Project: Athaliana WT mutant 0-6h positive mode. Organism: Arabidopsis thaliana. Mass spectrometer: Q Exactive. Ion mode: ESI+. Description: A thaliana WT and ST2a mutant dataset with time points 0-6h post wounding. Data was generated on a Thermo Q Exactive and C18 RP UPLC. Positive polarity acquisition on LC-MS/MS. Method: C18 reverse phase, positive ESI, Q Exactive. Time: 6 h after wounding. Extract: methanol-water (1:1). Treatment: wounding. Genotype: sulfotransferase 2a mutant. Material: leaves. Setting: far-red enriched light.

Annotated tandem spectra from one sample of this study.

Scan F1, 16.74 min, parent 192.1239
s [>40%]	192.124 [C9H14N5+ precursor] 110.072 [C5H8N3+]
m [10-40%]	151.098 [C7H11N4+] 111.079 149.082 [C7H9N4+] 109.076 [C6H9N2+] 108.056 [C5H6N3+] 175.098 [C9H11N4+] 134.071 [C7H8N3+] 150.102 [C8H12N3+]
Annotation: Ion formula C9H14N5+; adduct and structure open. (p = 0.99)

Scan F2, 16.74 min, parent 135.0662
s [>40%]	135.066 [C6H7N4+ precursor] 93.045 [C5H5N2+]
m [10-40%]	67.030 [C3H3N2+] 94.053 [C5H6N2+•] 95.061 [C5H7N2+] 108.056 [C5H6N3+] 108.068
w [<10%]	120.056 81.045 [C4H5N2+] 66.034 [C4H4N+]
Annotation: Ion formula C6H7N4+; adduct and structure open. (p = 1.00)

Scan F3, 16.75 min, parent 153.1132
s [>40%]	153.113 [C7H13N4+ precursor] 112.087 [C5H10N3+] 110.072 [C5H8N3+] 70.066 [C4H8N+]
m [10-40%]	111.092 [C6H11N2+] 95.061 [C5H7N2+] 111.079 136.087 [C7H10N3+] 85.077 [C4H9N2+] 68.050 [C4H6N+]
Annotation: Ion formula C7H13N4+; adduct and structure open. (p = 0.99)

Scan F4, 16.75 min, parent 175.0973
s [>40%]	175.098 [C9H11N4+ precursor] 134.071 [C7H8N3+]
m [10-40%]	135.079 [C7H9N3+•] 83.061 [C4H7N2+] 93.045 [C5H5N2+] 107.061 [C6H7N2+] 66.034 [C4H4N+] 148.087 [C8H10N3+] 95.061 [C5H7N2+] 80.050 [C5H6N+]
Annotation: Ion formula C9H11N4+; adduct and structure open. (p = 0.99)

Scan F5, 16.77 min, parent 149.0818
s [>40%]	149.082 [C7H9N4+ precursor]
m [10-40%]	122.071 [C6H8N3+] 81.045 [C4H5N2+] 67.030 [C3H3N2+] 108.056 [C5H6N3+]
w [<10%]	108.068 [C6H8N2+•] 107.061 [C6H7N2+] 106.040 [C5H4N3+] 68.050 [C4H6N+] 79.030 [C4H3N2+]
Annotation: Ion formula C7H9N4+; adduct and structure open. (p = 1.00)

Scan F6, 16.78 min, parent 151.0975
s [>40%]	111.079 110.071 [C5H8N3+] 151.098 [C7H11N4+ precursor]
m [10-40%]	68.050 [C4H6N+] 69.045 [C3H5N2+] 124.087 [C6H10N3+] 83.061 [C4H7N2+] 96.056 [C4H6N3+] 109.076 [C6H9N2+] 134.071 [C7H8N3+]
Annotation: Ion formula C7H11N4+; adduct and structure open. (p = 0.99)

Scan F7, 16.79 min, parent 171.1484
s [>40%]	72.045 [C3H6NO+] 171.149 [C9H19N2O+ precursor] 89.071 [C3H9N2O+]
m [10-40%]	55.055 [C4H7+] 83.086 [C6H11+] 113.107 [C6H13N2+] 59.061 [C2H7N2+] 154.134
w [<10%]	111.092 [C6H11N2+] 72.081 [C4H10N+]
Annotation: C9H19N2O+; most likely C9H18N2O as [M+H]+. No structure assigned. (p = 0.93).
Possible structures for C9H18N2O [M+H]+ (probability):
- 0.25 3-Cyclohexyl-1,1-dimethylurea, CN(C)C(=O)NC1CCCCC1
- 0.75 something else

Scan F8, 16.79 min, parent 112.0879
s [>40%]	83.061 [C4H7N2+]
m [10-40%]	71.061 [C3H7N2+] 54.035 [C3H4N+] 70.066 [C4H8N+] 96.081
w [<10%]	95.061 [C5H7N2+] 60.045 81.045 [C4H5N2+] 56.050 [C3H6N+] 58.066 [C3H8N+]
Annotation: Ion formula C5H10N3+; adduct and structure open. (p = 0.90)
